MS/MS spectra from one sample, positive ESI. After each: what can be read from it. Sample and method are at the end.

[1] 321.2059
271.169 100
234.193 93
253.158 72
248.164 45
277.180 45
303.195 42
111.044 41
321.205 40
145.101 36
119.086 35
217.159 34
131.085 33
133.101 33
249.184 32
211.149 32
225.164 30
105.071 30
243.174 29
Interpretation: Composition C19H29O4+; not identified further. Estimated probability 1.00. Retention time: 7.8 min.
Peaks: 321.205 = precursor | 303.195 = C19H27O3+ (H2O lost) | 277.180 = C17H25O3+ (C2H4O lost) | 271.169 = C18H23O2+ (CH6O2 lost) | 253.158 = C18H21O+ (CH8O3 lost) | 243.174 = C17H23O+ (C2H6O3 lost) | 225.164 = C17H21+ (C2H8O4 lost) | 217.159 = C15H21O+ (C4H8O3 lost) | 211.149 = C16H19+ (C3H10O4 lost) | 145.101 = C11H13+ (C8H16O4 lost) | 133.101 = C10H13+ (C9H16O4 lost) | 131.085 = C10H11+ (C9H18O4 lost) | 119.086 = C9H11+ | 111.044 = C6H7O2+ | 105.071 = C8H9+

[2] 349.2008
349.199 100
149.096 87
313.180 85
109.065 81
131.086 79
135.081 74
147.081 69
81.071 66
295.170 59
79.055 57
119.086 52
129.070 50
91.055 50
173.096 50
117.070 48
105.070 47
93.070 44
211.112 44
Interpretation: No annotation. Retention time: 7.7 min.

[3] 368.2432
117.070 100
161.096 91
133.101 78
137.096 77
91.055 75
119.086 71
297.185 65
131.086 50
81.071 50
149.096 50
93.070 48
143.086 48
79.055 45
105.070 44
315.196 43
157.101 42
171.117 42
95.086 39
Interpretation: Ion C20H34NO5+, likely [M+NH4]+ of C20H30O5; structure open. Estimated probability 0.99. Retention time: 7.5 min.
Structure candidates for C20H30O5 [M+NH4]+, most likely first: 0.42 TXA3, CCC=CCC(O)C=CC1OC2CC(O2)C1CC=CCCCC(=O)O | 0.58 something else
Peaks: 315.196 = C20H27O3+ (2 H2O + NH3 lost) | 297.185 = C20H25O2+ (H9NO3 lost) | 171.117 = C13H15+ (C7H19NO5 lost) | 161.096 = C11H13O+ | 157.101 = C12H13+ | 149.096 = C10H13O+ | 143.086 = C11H11+ | 137.096 = C9H13O+ | 133.101 = C10H13+ | 131.086 = C10H11+ | 119.086 = C9H11+ | 117.070 = C9H9+ | 105.070 = C8H9+ | 95.086 = C7H11+ | 93.070 = C7H9+ | 91.055 = C7H7+ | 81.071 = C6H9+ | 79.055 = C6H7+

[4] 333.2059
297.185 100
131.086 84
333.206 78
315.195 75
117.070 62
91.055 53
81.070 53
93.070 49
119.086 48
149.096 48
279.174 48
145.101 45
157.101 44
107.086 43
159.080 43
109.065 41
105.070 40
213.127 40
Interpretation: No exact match. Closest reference: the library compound, CC12CC(O)C(O)CC1CCC1=C2CC(=O)C2(C)CC(=O)CC12 ([M+H]+ 319.1904), shifted by +14.0157 (+CH2). That gives C20H28O4 ([M+H]+). The scaffold is a hypothesis. Retention time: 7.7 min.
Peaks: 333.206 = precursor | 315.195 = C20H27O3+ (H2O lost) | 297.185 = C20H25O2+ (2 H2O lost) | 279.174 = C20H23O+ (3 H2O lost) | 159.080 = C11H11O+ (C9H18O3 lost) | 157.101 = C12H13+ (C8H16O4 lost) | 149.096 = C10H13O+ (C10H16O3 lost) | 145.101 = C11H13+ (C9H16O4 lost) | 131.086 = C10H11+ | 119.086 = C9H11+ | 117.070 = C9H9+ | 109.065 = C7H9O+ | 107.086 = C8H11+ | 105.070 = C8H9+ | 93.070 = C7H9+ | 91.055 = C7H7+ | 81.070 = C6H9+

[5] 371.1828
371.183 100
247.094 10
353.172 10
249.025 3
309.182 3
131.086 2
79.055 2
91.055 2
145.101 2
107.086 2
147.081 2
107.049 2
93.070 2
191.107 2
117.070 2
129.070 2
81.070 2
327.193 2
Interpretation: Composition C20H28NaO5+; not identified further. Estimated probability 0.91. Retention time: 7.6 min.
Peaks: 371.183 = precursor | 353.172 = C20H26NaO4+ (H2O lost) | 327.193 = C19H28NaO3+ (CO2 lost) | 309.182 = C19H26NaO2+ (CH2O3 lost) | 247.094 = C12H16NaO4+ (C8H12O lost) | 191.107 = C12H15O2+ (C8H13NaO3 lost) | 147.081 = C10H11O+ | 145.101 = C11H13+ | 131.086 = C10H11+ | 129.070 = C10H9+ | 117.070 = C9H9+ | 107.086 = C8H11+ | 107.049 = C7H7O+ | 93.070 = C7H9+ | 91.055 = C7H7+ | 81.070 = C6H9+ | 79.055 = C6H7+

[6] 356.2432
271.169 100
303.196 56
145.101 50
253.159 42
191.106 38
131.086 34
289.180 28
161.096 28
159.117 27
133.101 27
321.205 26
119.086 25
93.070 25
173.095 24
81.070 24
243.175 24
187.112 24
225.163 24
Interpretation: Ion C19H34NO5+, likely [M+NH4]+ of C19H30O5; structure open. Estimated probability 0.98. Retention time: 7.6 min.
Peaks: 303.196 = C19H27O3+ (2 H2O + NH3 lost) | 289.180 = C18H25O3+ (CH9NO2 lost) | 271.169 = C18H23O2+ (CH11NO3 lost) | 253.159 = C18H21O+ (CH13NO4 lost) | 243.175 = C17H23O+ (C2H11NO4 lost) | 225.163 = C17H21+ (C2H13NO5 lost) | 191.106 = C12H15O2+ (C7H19NO3 lost) | 187.112 = C13H15O+ (C6H19NO4 lost) | 173.095 = C12H13O+ (C7H21NO4 lost) | 161.096 = C11H13O+ (C8H21NO4 lost) | 159.117 = C12H15+ (C7H19NO5 lost) | 145.101 = C11H13+ | 133.101 = C10H13+ | 131.086 = C10H11+ | 119.086 = C9H11+ | 93.070 = C7H9+ | 81.070 = C6H9+

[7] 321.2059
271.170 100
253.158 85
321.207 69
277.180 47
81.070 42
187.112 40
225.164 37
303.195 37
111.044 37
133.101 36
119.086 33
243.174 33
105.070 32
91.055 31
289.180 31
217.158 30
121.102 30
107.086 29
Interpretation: Composition C19H29O4+; not identified further. Estimated probability 1.00. Retention time: 7.7 min.
Peaks: 321.207 = precursor | 303.195 = C19H27O3+ (H2O lost) | 289.180 = C18H25O3+ (CH4O lost) | 277.180 = C17H25O3+ (C2H4O lost) | 271.170 = C18H23O2+ (CH6O2 lost) | 253.158 = C18H21O+ (CH8O3 lost) | 243.174 = C17H23O+ (C2H6O3 lost) | 225.164 = C17H21+ (C2H8O4 lost) | 217.158 = C15H21O+ (C4H8O3 lost) | 187.112 = C13H15O+ (C6H14O3 lost) | 133.101 = C10H13+ (C9H16O4 lost) | 121.102 = C9H13+ | 119.086 = C9H11+ | 111.044 = C6H7O2+ | 107.086 = C8H11+ | 105.070 = C8H9+ | 91.055 = C7H7+ | 81.070 = C6H9+

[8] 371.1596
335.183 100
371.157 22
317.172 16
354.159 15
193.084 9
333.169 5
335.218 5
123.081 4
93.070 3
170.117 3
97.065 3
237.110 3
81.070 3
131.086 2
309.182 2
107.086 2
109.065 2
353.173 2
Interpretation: Ion C17H29ClNaO5+, likely [M+Na]+ of C17H29ClO5; structure open. Estimated probability 0.94. Retention time: 7.9 min.
Peaks: 371.157 = precursor | 335.183 = C17H28NaO5+ (HCl lost) | 193.084 = C9H14NaO3+ (C8H15ClO2 lost)

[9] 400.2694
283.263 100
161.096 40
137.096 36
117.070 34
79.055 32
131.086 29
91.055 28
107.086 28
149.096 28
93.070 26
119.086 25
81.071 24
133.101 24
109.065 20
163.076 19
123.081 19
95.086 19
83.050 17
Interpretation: Ion C21H38NO6+, likely [M+NH4]+ of C21H34O6; structure open. Estimated probability 0.97. Retention time: 7.5 min.
Peaks: 283.263 = C18H35O2+ (C3H3NO4 lost) | 163.076 = C10H11O2+ | 161.096 = C11H13O+ | 149.096 = C10H13O+ | 137.096 = C9H13O+ | 133.101 = C10H13+ | 131.086 = C10H11+ | 123.081 = C8H11O+ | 119.086 = C9H11+ | 117.070 = C9H9+ | 109.065 = C7H9O+ | 107.086 = C8H11+ | 95.086 = C7H11+ | 93.070 = C7H9+ | 91.055 = C7H7+ | 83.050 = C5H7O+ | 81.071 = C6H9+ | 79.055 = C6H7+

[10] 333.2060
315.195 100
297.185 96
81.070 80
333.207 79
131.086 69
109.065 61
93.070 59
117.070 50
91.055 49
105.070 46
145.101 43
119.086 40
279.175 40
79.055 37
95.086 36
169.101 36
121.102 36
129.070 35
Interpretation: Composition C20H29O4+; not identified further. Estimated probability 1.00. Retention time: 7.8 min.
Peaks: 333.207 = precursor | 315.195 = C20H27O3+ (H2O lost) | 297.185 = C20H25O2+ (2 H2O lost) | 279.175 = C20H23O+ (3 H2O lost) | 169.101 = C13H13+ (C7H16O4 lost) | 145.101 = C11H13+ (C9H16O4 lost) | 131.086 = C10H11+ | 129.070 = C10H9+ | 121.102 = C9H13+ | 119.086 = C9H11+ | 117.070 = C9H9+ | 109.065 = C7H9O+ | 105.070 = C8H9+ | 95.086 = C7H11+ | 93.070 = C7H9+ | 91.055 = C7H7+ | 81.070 = C6H9+ | 79.055 = C6H7+

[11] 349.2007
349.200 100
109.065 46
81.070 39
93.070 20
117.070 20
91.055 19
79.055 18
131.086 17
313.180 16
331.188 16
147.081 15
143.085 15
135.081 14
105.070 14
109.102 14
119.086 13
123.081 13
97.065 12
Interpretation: Ion C20H29O5+, likely [M+H]+ of C20H28O5; structure open. Estimated probability 0.84. Retention time: 7.6 min.
Peaks: 349.200 = precursor | 313.180 = C20H25O3+ (2 H2O lost) | 147.081 = C10H11O+ | 143.085 = C11H11+ | 135.081 = C9H11O+ | 131.086 = C10H11+ | 123.081 = C8H11O+ | 119.086 = C9H11+ | 117.070 = C9H9+ | 109.102 = C8H13+ | 109.065 = C7H9O+ | 105.070 = C8H9+ | 97.065 = C6H9O+ | 93.070 = C7H9+ | 91.055 = C7H7+ | 81.070 = C6H9+ | 79.055 = C6H7+

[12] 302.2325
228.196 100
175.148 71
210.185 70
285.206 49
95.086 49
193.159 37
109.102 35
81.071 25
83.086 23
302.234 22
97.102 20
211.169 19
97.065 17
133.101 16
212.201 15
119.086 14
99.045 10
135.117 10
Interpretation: Composition C16H32NO4+; not identified further. Estimated probability 0.93. Retention time: 7.7 min.
Peaks: 302.234 = precursor | 285.206 = C16H29O4+ (NH3 lost) | 228.196 = C13H26NO2+ (C3H6O2 lost) | 212.201 = C13H26NO+ (C3H6O3 lost) | 211.169 = C13H23O2+ (C3H9NO2 lost) | 210.185 = C13H24NO+ (C3H8O3 lost) | 193.159 = C13H21O+ (C3H11NO3 lost) | 175.148 = C13H19+ (C3H13NO4 lost) | 135.117 = C10H15+ (C6H17NO4 lost) | 133.101 = C10H13+ (C6H19NO4 lost) | 119.086 = C9H11+ (C7H21NO4 lost) | 109.102 = C8H13+ (C8H19NO4 lost) | 99.045 = C5H7O2+ | 97.102 = C7H13+ | 97.065 = C6H9O+ | 95.086 = C7H11+ | 83.086 = C6H11+ | 81.071 = C6H9+

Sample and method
Organism: Pseudo-nitzschia australis
Instrument: Q Exactive
Preparation in this study: Cells extracted with 20% MeOH; supernatants enriched and desalted by PPL solid phase extraction. Q Exactive, top5 DDA MS/MS, positive mode.
Method: Q Exactive, positive mode, top5 DDA
Extract: 20% methanol
Material: cell extract
Data set: Pseudonitzschia Cell Extracts 191228
Accession: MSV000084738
